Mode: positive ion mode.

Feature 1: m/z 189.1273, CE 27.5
189.1274 100 C13H17O+ precursor
171.1169 64 C13H15+ (H2O lost)
156.0934 46 C12H12+•
145.1011 18 C11H13+ (C2H4O lost)
119.0858 15 C9H11+ (C4H6O lost)
129.0701 14 C10H9+ (C3H8O lost)
105.0703 14 C8H9+ (C5H8O lost)
159.1171 13 C12H15+ (CH2O lost)
147.1169 12 C11H15+ (C2H2O lost)
131.0858 8 C10H11+ (C3H6O lost)
143.0856 8 C11H11+ (C2H6O lost)
128.0624 7 C10H8+•
141.0698 7 C11H9+ (C2H8O lost)
174.1034 7 C12H14O+•
ID: The ion is C13H17O+.

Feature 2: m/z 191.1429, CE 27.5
191.1430 100 C13H19O+ precursor
133.1013 62 C10H13+ (C3H6O lost)
149.0961 28 C10H13O+ (C3H6 lost)
173.1326 25 C13H17+ (H2O lost)
105.0703 19 C8H9+ (C5H10O lost)
107.0860 16 C8H11+ (C5H8O lost)
131.0856 15 C10H11+ (C3H8O lost)
121.1015 10 C9H13+ (C4H6O lost)
135.0807 8 C9H11O+ (C4H8 lost)
119.0857 8 C9H11+ (C4H8O lost)
91.0549 7 C7H7+ (C6H12O lost)
93.0705 7 C7H9+ (C6H10O lost)
69.0343 7 C4H5O+ (C9H14 lost)
145.1013 7 C11H13+ (C2H6O lost)
ID: The ion is C13H19O+.

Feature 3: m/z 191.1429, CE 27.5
133.1013 100 C10H13+ (C3H6O lost)
173.1326 37 C13H17+ (H2O lost)
105.0703 25 C8H9+ (C5H10O lost)
191.1430 24 C13H19O+ precursor
131.0856 23 C10H11+ (C3H8O lost)
91.0548 10 C7H7+ (C6H12O lost)
95.0860 9 C7H11+ (C6H8O lost)
145.1012 9 C11H13+ (C2H6O lost)
158.1090 8
97.0652 7 C6H9O+ (C7H10 lost)
121.1014 7 C9H13+ (C4H6O lost)
93.0704 7 C7H9+ (C6H10O lost)
119.0858 7 C9H11+ (C4H8O lost)
107.0859 7 C8H11+ (C5H8O lost)
ID: The ion is C13H19O+.

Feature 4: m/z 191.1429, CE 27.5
133.1013 100 C10H13+ (C3H6O lost)
173.1326 35 C13H17+ (H2O lost)
105.0703 28 C8H9+ (C5H10O lost)
191.1430 27 C13H19O+ precursor
131.0856 26 C10H11+ (C3H8O lost)
107.0859 18 C8H11+ (C5H8O lost)
91.0547 13 C7H7+ (C6H12O lost)
145.1011 11 C11H13+ (C2H6O lost)
119.0856 10 C9H11+ (C4H8O lost)
121.1015 8 C9H13+ (C4H6O lost)
149.1327 8 C11H17+ (C2H2O lost)
93.0704 8 C7H9+ (C6H10O lost)
147.1168 7 C11H15+ (C2H4O lost)
135.0806 6 C9H11O+ (C4H8 lost)
ID: The ion is C13H19O+.

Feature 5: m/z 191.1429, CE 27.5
191.1430 100 C13H19O+ precursor
133.1012 66 C10H13+ (C3H6O lost)
177.0784 64
173.1325 44 C13H17+ (H2O lost)
149.0961 35 C10H13O+ (C3H6 lost)
107.0859 30 C8H11+ (C5H8O lost)
131.0857 30 C10H11+ (C3H8O lost)
105.0703 29 C8H9+ (C5H10O lost)
121.1014 22 C9H13+ (C4H6O lost)
146.0601 19
149.1323 17 C11H17+ (C2H2O lost)
119.0857 16 C9H11+ (C4H8O lost)
135.0806 16 C9H11O+ (C4H8 lost)
145.1013 16 C11H13+ (C2H6O lost)
ID: The ion is C13H19O+.

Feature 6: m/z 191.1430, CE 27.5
191.1430 100 C13H19O+ precursor
133.1013 100 C10H13+ (C3H6O lost)
173.1326 38 C13H17+ (H2O lost)
105.0703 24 C8H9+ (C5H10O lost)
131.0857 23 C10H11+ (C3H8O lost)
107.0859 19 C8H11+ (C5H8O lost)
177.0784 18
121.1014 12 C9H13+ (C4H6O lost)
145.1011 12 C11H13+ (C2H6O lost)
91.0548 11 C7H7+ (C6H12O lost)
145.0648 11
119.0859 9 C9H11+ (C4H8O lost)
135.0805 9 C9H11O+ (C4H8 lost)
149.1326 8 C11H17+ (C2H2O lost)
ID: The ion is C13H19O+.

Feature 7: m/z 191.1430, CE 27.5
133.1013 100 C10H13+ (C3H6O lost)
173.1326 39 C13H17+ (H2O lost)
191.1430 39 C13H19O+ precursor
131.0856 26 C10H11+ (C3H8O lost)
105.0703 24 C8H9+ (C5H10O lost)
107.0859 19 C8H11+ (C5H8O lost)
121.1014 17 C9H13+ (C4H6O lost)
95.0860 16 C7H11+ (C6H8O lost)
97.0654 10 C6H9O+ (C7H10 lost)
93.0704 10 C7H9+ (C6H10O lost)
145.1011 10 C11H13+ (C2H6O lost)
91.0548 9 C7H7+ (C6H12O lost)
158.1091 8
119.0858 8 C9H11+ (C4H8O lost)
ID: The ion is C13H19O+.

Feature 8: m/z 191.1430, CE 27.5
133.1012 100 C10H13+ (C3H6O lost)
137.0961 16 C9H13O+ (C4H6 lost)
107.0859 16 C8H11+ (C5H8O lost)
191.1429 16 C13H19O+ precursor
149.1326 11 C11H17+ (C2H2O lost)
105.0703 11 C8H9+ (C5H10O lost)
121.1015 11 C9H13+ (C4H6O lost)
173.1326 10 C13H17+ (H2O lost)
69.0343 7 C4H5O+ (C9H14 lost)
109.1015 6 C8H13+ (C5H6O lost)
79.0548 5 C6H7+ (C7H12O lost)
81.0705 5 C6H9+ (C7H10O lost)
91.0547 5 C7H7+ (C6H12O lost)
93.0704 5 C7H9+ (C6H10O lost)
ID: The ion is C13H19O+.
Chance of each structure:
  CC1=CC(=O)CC(C)(C)C1C=CC(C)O as [M+H-H2O]+, p=0.09
  4-(2,6,6-Trimethylcyclohexa-1,3-dienyl)but-3-en-2-one, CC(=O)C=CC1=C(C)C=CCC1(C)C as [M+H]+, p=0.05
  CC(=O)C=CC1C(C)=CCC(O)C1(C)C as [M+H-H2O]+, p=0.04
  Megastigmatrienone, C=CC=CC1C(C)=CC(=O)CC1(C)C as [M+H]+, p=0.03
  something else, p=0.79

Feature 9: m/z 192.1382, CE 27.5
109.1016 100 C8H13+ (C4H5NO lost)
150.1277 88 C10H16N+ (C2H2O lost)
192.1378 47 C12H18NO+ precursor
93.0704 46 C7H9+ (C5H9NO lost)
151.1118 45 C10H15O+ (C2H3N lost)
58.0660 35 C3H8N+ (C9H10O lost)
133.1012 33 C10H13+ (C2H5NO lost)
105.0704 28 C8H9+ (C4H9NO lost)
91.0548 22 C7H7+ (C5H11NO lost)
177.0786 17
67.0551 16 C5H7+ (C7H11NO lost)
107.0860 14 C8H11+ (C4H7NO lost)
109.0652 13 C7H9O+ (C5H9N lost)
81.0706 13 C6H9+ (C6H9NO lost)
ID: The ion is C12H18NO+.

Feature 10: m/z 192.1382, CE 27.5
109.1015 100 C8H13+ (C4H5NO lost)
150.1278 79 C10H16N+ (C2H2O lost)
93.0704 40 C7H9+ (C5H9NO lost)
151.1117 36 C10H15O+ (C2H3N lost)
192.1384 30 C12H18NO+ precursor
58.0660 29 C3H8N+ (C9H10O lost)
133.1013 26 C10H13+ (C2H5NO lost)
91.0548 18 C7H7+ (C5H11NO lost)
67.0549 16 C5H7+ (C7H11NO lost)
81.0705 13 C6H9+ (C6H9NO lost)
105.0702 12 C8H9+ (C4H9NO lost)
109.0650 12 C7H9O+ (C5H9N lost)
107.0858 11 C8H11+ (C4H7NO lost)
123.1171 11 C9H15+ (C3H3NO lost)
ID: The ion is C12H18NO+.

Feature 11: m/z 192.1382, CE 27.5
192.1382 100 C12H18NO+ precursor
133.1013 34 C10H13+ (C2H5NO lost)
150.1277 20 C10H16N+ (C2H2O lost)
84.0450 12 C4H6NO+ (C8H12 lost)
105.0702 11 C8H9+ (C4H9NO lost)
177.0786 6
108.0811 3 C7H10N+ (C5H8O lost)
107.0859 3 C8H11+ (C4H7NO lost)
151.1121 3 C10H15O+ (C2H3N lost)
93.0703 2 C7H9+ (C5H9NO lost)
91.0548 2 C7H7+ (C5H11NO lost)
67.0550 2 C5H7+ (C7H11NO lost)
150.0913 2 C9H12NO+ (C3H6 lost)
109.0652 2 C7H9O+ (C5H9N lost)
ID: The ion is C12H18NO+.

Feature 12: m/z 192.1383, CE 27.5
192.1382 100 C12H18NO+ precursor
150.1277 48 C10H16N+ (C2H2O lost)
133.1013 43 C10H13+ (C2H5NO lost)
109.1015 36 C8H13+ (C4H5NO lost)
93.0704 18 C7H9+ (C5H9NO lost)
105.0703 17 C8H9+ (C4H9NO lost)
151.1118 16 C10H15O+ (C2H3N lost)
84.0450 16 C4H6NO+ (C8H12 lost)
58.0660 12 C3H8N+ (C9H10O lost)
91.0548 10 C7H7+ (C5H11NO lost)
161.0963 8 C11H13O+ (CH5N lost)
107.0859 8 C8H11+ (C4H7NO lost)
177.0786 8
67.0551 7 C5H7+ (C7H11NO lost)
ID: The ion is C12H18NO+.

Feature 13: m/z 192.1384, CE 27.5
109.1016 100 C8H13+ (C4H5NO lost)
150.1279 83 C10H16N+ (C2H2O lost)
151.1120 42 C10H15O+ (C2H3N lost)
93.0705 42 C7H9+ (C5H9NO lost)
192.1381 38 C12H18NO+ precursor
58.0660 36 C3H8N+ (C9H10O lost)
133.1014 27 C10H13+ (C2H5NO lost)
67.0551 18 C5H7+ (C7H11NO lost)
91.0548 18 C7H7+ (C5H11NO lost)
107.0860 16 C8H11+ (C4H7NO lost)
105.0703 16 C8H9+ (C4H9NO lost)
81.0706 14 C6H9+ (C6H9NO lost)
109.0653 13 C7H9O+ (C5H9N lost)
123.1171 11 C9H15+ (C3H3NO lost)
ID: The ion is C12H18NO+.

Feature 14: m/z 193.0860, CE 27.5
133.0649 100 C9H9O+ (C2H4O2 lost)
161.0599 40 C10H9O2+ (CH4O lost)
193.0861 14 C11H13O3+ precursor
105.0703 14 C8H9+ (C3H4O3 lost)
118.0417 13 C8H6O+•
103.0548 4 C8H7+ (C3H6O3 lost)
133.1008 4
133.0290 3
91.0548 3
115.0546 3
79.0549 3
179.0703 3
95.0860 3
119.0858 2
ID: The ion is C11H13O3+.

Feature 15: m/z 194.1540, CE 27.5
194.1540 100 C12H20NO+ precursor
95.0861 32 C7H11+ (C5H9NO lost)
136.1121 19 C9H14N+ (C3H6O lost)
119.0858 19 C9H11+ (C3H9NO lost)
135.1170 17 C10H15+ (C2H5NO lost)
93.0704 11 C7H9+ (C5H11NO lost)
107.0860 11 C8H11+ (C4H9NO lost)
137.0962 9 C9H13O+ (C3H7N lost)
152.1432 8 C10H18N+ (C2H2O lost)
109.1015 6 C8H13+ (C4H7NO lost)
60.0452 6 C2H6NO+ (C10H14 lost)
159.1169 6 C12H15+ (H2O + NH3 lost)
176.1434 5 C12H18N+ (H2O lost)
58.0660 5 C3H8N+ (C9H12O lost)
ID: Ion C12H20NO+, likely [M+H]+ of C12H19NO; structure open.

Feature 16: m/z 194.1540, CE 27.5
194.1541 100 C12H20NO+ precursor
95.0861 16 C7H11+ (C5H9NO lost)
176.1435 7 C12H18N+ (H2O lost)
109.1016 5 C8H13+ (C4H7NO lost)
84.0451 5 C4H6NO+ (C8H14 lost)
137.0960 4 C9H13O+ (C3H7N lost)
58.0660 3 C3H8N+ (C9H12O lost)
119.0859 2 C9H11+ (C3H9NO lost)
93.0706 2 C7H9+ (C5H11NO lost)
163.0390 2
82.0658 2 C5H8N+ (C7H12O lost)
67.0551 2 C5H7+ (C7H13NO lost)
107.0862 1 C8H11+ (C4H9NO lost)
135.1168 1 C10H15+ (C2H5NO lost)
ID: The ion is C12H20NO+.

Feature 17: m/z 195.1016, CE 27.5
154.0624 100 C8H10O3+•
163.0754 37 C10H11O2+ (CH4O lost)
107.0495 28 C7H7O+ (C4H8O2 lost)
139.0389 25 C7H7O3+ (C4H8 lost)
103.0546 22 C8H7+ (C3H8O3 lost)
135.0805 18 C9H11O+ (C2H4O2 lost)
177.1638 12
195.1018 10 C11H15O3+ precursor
105.0703 8 C8H9+ (C3H6O3 lost)
121.1013 6 C9H13+ (C2H2O3 lost)
95.0859 6 C7H11+ (C4H4O3 lost)
107.0859 5 C8H11+ (C3H4O3 lost)
177.0547 5
131.0492 5 C9H7O+ (C2H8O2 lost)
ID: Ion C11H15O3+, likely [M+H]+ of C11H14O3; structure open.
Chance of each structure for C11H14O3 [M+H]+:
  Methoxyeugenol, C=CCc1cc(OC)c(O)c(OC)c1, p=0.49
  something else, p=0.51

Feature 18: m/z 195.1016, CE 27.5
154.0624 100 C8H10O3+•
163.0754 36 C10H11O2+ (CH4O lost)
107.0495 33 C7H7O+ (C4H8O2 lost)
139.0390 28 C7H7O3+ (C4H8 lost)
103.0547 23 C8H7+ (C3H8O3 lost)
135.0805 18 C9H11O+ (C2H4O2 lost)
177.0546 18
177.1638 17
121.1014 13 C9H13+ (C2H2O3 lost)
145.0284 12
105.0702 11 C8H9+ (C3H6O3 lost)
95.0860 11 C7H11+ (C4H4O3 lost)
163.0391 10
195.1017 10 C11H15O3+ precursor
ID: Ion C11H15O3+, likely [M+H]+ of C11H14O3; structure open.
Chance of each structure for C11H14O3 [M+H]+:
  Methoxyeugenol, C=CCc1cc(OC)c(O)c(OC)c1, p=0.49
  something else, p=0.51

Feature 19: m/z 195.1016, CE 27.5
154.0625 100 C8H10O3+•
163.0755 34 C10H11O2+ (CH4O lost)
107.0495 32 C7H7O+ (C4H8O2 lost)
139.0389 24 C7H7O3+ (C4H8 lost)
103.0546 22 C8H7+ (C3H8O3 lost)
177.0547 20
177.1638 18
135.0805 17 C9H11O+ (C2H4O2 lost)
145.0285 14
195.1018 10 C11H15O3+ precursor
105.0702 10 C8H9+ (C3H6O3 lost)
95.0860 9 C7H11+ (C4H4O3 lost)
121.1013 9 C9H13+ (C2H2O3 lost)
79.0549 8 C6H7+ (C5H8O3 lost)
ID: Ion C11H15O3+, likely [M+H]+ of C11H14O3; structure open.
Chance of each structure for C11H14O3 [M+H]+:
  Methoxyeugenol, C=CCc1cc(OC)c(O)c(OC)c1, p=0.49
  something else, p=0.51

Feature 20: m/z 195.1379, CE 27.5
81.0706 100 C6H9+ (C6H10O2 lost)
93.0704 68 C7H9+ (C5H10O2 lost)
67.0551 62 C5H7+ (C7H12O2 lost)
163.0391 42
135.1170 39 C10H15+ (C2H4O2 lost)
95.0861 38 C7H11+ (C5H8O2 lost)
79.0549 37 C6H7+ (C6H12O2 lost)
107.0859 36 C8H11+ (C4H8O2 lost)
91.0548 26 C7H7+ (C5H12O2 lost)
149.1325 24 C11H17+ (CH2O2 lost)
195.1381 20 C12H19O2+ precursor
177.0548 19
69.0707 19 C5H9+ (C7H10O2 lost)
159.1169 19 C12H15+ (2 H2O lost)
ID: The ion is C12H19O2+.

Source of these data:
Organism listed for the study: Michelia maudiae
Instrument: Q Exactive
Study: Reference metabolome of Michelia maudiae, several tissues, redundant spectra removed
